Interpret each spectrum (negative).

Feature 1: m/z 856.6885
648.629 150 = C42H82NO3-
810.683 999 = C48H92NO8- (CH2O2 lost)
811.685 125
856.688 214 = precursor
Result: Composition C49H94NO10-; not identified further. Class: Sphingolipids. Confidence 1.00.

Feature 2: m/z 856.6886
390.374 67 = C26H48NO-
648.629 160 = C42H82NO3-
810.682 999 = C48H92NO8- (CH2O2 lost)
811.685 120
856.688 200 = precursor
Result: Composition C49H94NO10-; not identified further. Class: Sphingolipids. Confidence 1.00.

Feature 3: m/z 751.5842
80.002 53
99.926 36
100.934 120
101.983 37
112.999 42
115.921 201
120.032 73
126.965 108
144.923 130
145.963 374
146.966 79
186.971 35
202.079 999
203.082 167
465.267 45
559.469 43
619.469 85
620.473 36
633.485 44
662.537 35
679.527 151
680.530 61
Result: Unassigned.

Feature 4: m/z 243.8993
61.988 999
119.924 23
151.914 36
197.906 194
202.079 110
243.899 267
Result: No annotation.

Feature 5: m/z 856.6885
101.024 99 = C4H5O3-
113.024 61 = C5H5O3-
202.079 54
390.374 168 = C26H48NO-
648.630 323 = C42H82NO3-
810.683 999 = C48H92NO8- (CH2O2 lost)
811.686 129
Result: Composition C49H94NO10-; not identified further. Class: Sphingolipids. Confidence 1.00.

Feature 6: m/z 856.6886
90.077 51
101.024 53 = C4H5O3-
113.024 25
119.035 26
202.079 25
390.374 58 = C26H48NO-
648.630 147 = C42H82NO3-
810.683 999 = C48H92NO8- (CH2O2 lost)
811.686 111
856.689 220 = precursor
Result: Composition C49H94NO10-; not identified further. Class: Sphingolipids. Confidence 1.00.

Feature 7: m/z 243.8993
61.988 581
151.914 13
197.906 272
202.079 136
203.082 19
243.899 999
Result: No confident match or formula.

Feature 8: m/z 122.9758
79.957 170
94.981 208 = CH3O3S- (CO lost)
122.976 999 = precursor
Result: Ion C2H3O4S-, likely [M-H]- of C2H4O4S; structure open. Class: Organic sulfonic acids and derivatives. Confidence 0.97.
Possible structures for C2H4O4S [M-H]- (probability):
  Sulfoacetaldehyde, O=CCS(=O)(=O)O, p=48%
  oxirane-2-sulfonic acid, O=S(=O)(O)C1CO1, p=4%
  not listed, p=48%

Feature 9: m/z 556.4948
202.079 183
252.233 99 = C16H30NO-
510.489 999 = C32H64NO3- (CH2O2 lost)
556.494 562 = precursor
Result: Composition C33H66NO5-; not identified further. Class: Sphingolipids. Confidence 0.97.

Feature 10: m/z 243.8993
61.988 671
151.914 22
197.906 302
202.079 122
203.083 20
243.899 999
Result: No annotation.

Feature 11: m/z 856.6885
90.077 51
101.024 45 = C4H5O3-
113.024 26
119.035 23
202.079 34
390.374 54 = C26H48NO-
648.630 143 = C42H82NO3-
810.683 999 = C48H92NO8- (CH2O2 lost)
811.685 110
856.688 220 = precursor
Result: Composition C49H94NO10-; not identified further. Class: Sphingolipids. Confidence 1.00.

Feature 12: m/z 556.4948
202.079 143
252.233 105 = C16H30NO-
510.489 999 = C32H64NO3- (CH2O2 lost)
556.495 545 = precursor
Result: Composition C33H66NO5-; not identified further. Confidence 0.97.

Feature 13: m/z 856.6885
90.076 53
101.024 52 = C4H5O3-
113.025 28
390.374 71 = C26H48NO-
648.630 161 = C42H82NO3-
810.684 999 = C48H92NO8- (CH2O2 lost)
811.685 117
856.689 210 = precursor
Result: Composition C49H94NO10-; not identified further. Class: Sphingolipids. Confidence 1.00.

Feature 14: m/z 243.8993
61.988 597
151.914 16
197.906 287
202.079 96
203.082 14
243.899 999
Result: Unassigned.

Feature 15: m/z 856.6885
648.630 147 = C42H82NO3-
810.683 999 = C48H92NO8- (CH2O2 lost)
811.685 120
856.688 222 = precursor
Result: Composition C49H94NO10-; not identified further. Class: Sphingolipids. Confidence 1.00.

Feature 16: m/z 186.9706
61.988 49
95.014 522 = C5H3O2- (CO3S lost)
123.009 47
158.976 46 = C5H3O4S- (CO lost)
186.971 999 = precursor
Result: Ion C6H3O5S-, likely [M-H]- of C6H4O5S; structure open. Confidence 0.99.
Possible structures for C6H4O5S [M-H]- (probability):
  5,6-dioxocyclohexa-1,3-diene-1-sulfonic acid, O=C1C=CC=C(S(=O)(=O)O)C1=O, p=17%
  3,6-dioxocyclohexa-1,4-diene-1-sulfonic acid, O=C1C=CC(=O)C(S(=O)(=O)O)=C1, p=9%
  O=S1(=O)Oc2cccc(O)c2O1, p=6%
  3,4-dioxocyclohexa-1,5-diene-1-sulfonic acid, O=C1C=CC(S(=O)(=O)O)=CC1=O, p=6%
  not listed, p=62%

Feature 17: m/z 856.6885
101.025 138 = C4H5O3-
202.079 129
390.374 241 = C26H48NO-
648.630 364 = C42H82NO3-
810.683 999 = C48H92NO8- (CH2O2 lost)
811.685 125
Result: Composition C49H94NO10-; not identified further. Class: Sphingolipids. Confidence 1.00.

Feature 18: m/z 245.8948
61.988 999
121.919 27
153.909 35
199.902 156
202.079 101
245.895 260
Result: No confident match or formula.

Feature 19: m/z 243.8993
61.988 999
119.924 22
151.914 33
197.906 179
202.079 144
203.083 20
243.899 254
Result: Not annotated.

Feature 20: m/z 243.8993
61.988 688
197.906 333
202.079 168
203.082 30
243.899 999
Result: Not annotated.

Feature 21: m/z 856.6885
90.076 52
101.024 57 = C4H5O3-
113.024 32
119.035 30
179.056 21
202.079 28
390.374 69 = C26H48NO-
600.609 20
648.630 175 = C42H82NO3-
810.684 999 = C48H92NO8- (CH2O2 lost)
811.686 123
856.689 168 = precursor
Result: Composition C49H94NO10-; not identified further. Class: Sphingolipids. Confidence 1.00.

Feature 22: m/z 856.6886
90.077 52
101.025 54 = C4H5O3-
113.025 30
119.035 27
179.056 20
390.374 67 = C26H48NO-
648.631 165 = C42H82NO3-
810.685 999 = C48H92NO8- (CH2O2 lost)
811.686 113
856.689 186 = precursor
Result: Composition C49H94NO10-; not identified further. Confidence 1.00.

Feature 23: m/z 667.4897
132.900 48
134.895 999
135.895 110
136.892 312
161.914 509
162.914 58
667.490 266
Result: Unassigned.

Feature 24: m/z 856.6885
90.076 52
101.024 52 = C4H5O3-
113.024 29
119.035 25
202.079 33
390.374 66 = C26H48NO-
648.630 164 = C42H82NO3-
810.682 999 = C48H92NO8- (CH2O2 lost)
811.684 117
856.688 217 = precursor
Result: Composition C49H94NO10-; not identified further. Class: Sphingolipids. Confidence 1.00.

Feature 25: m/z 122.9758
79.957 176
94.981 215 = CH3O3S- (CO lost)
122.976 999 = precursor
Result: Ion C2H3O4S-, likely [M-H]- of C2H4O4S; structure open. Class: Organic sulfonic acids and derivatives. Confidence 0.97.
Possible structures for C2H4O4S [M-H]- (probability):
  Sulfoacetaldehyde, O=CCS(=O)(=O)O, p=48%
  oxirane-2-sulfonic acid, O=S(=O)(O)C1CO1, p=4%
  not listed, p=48%
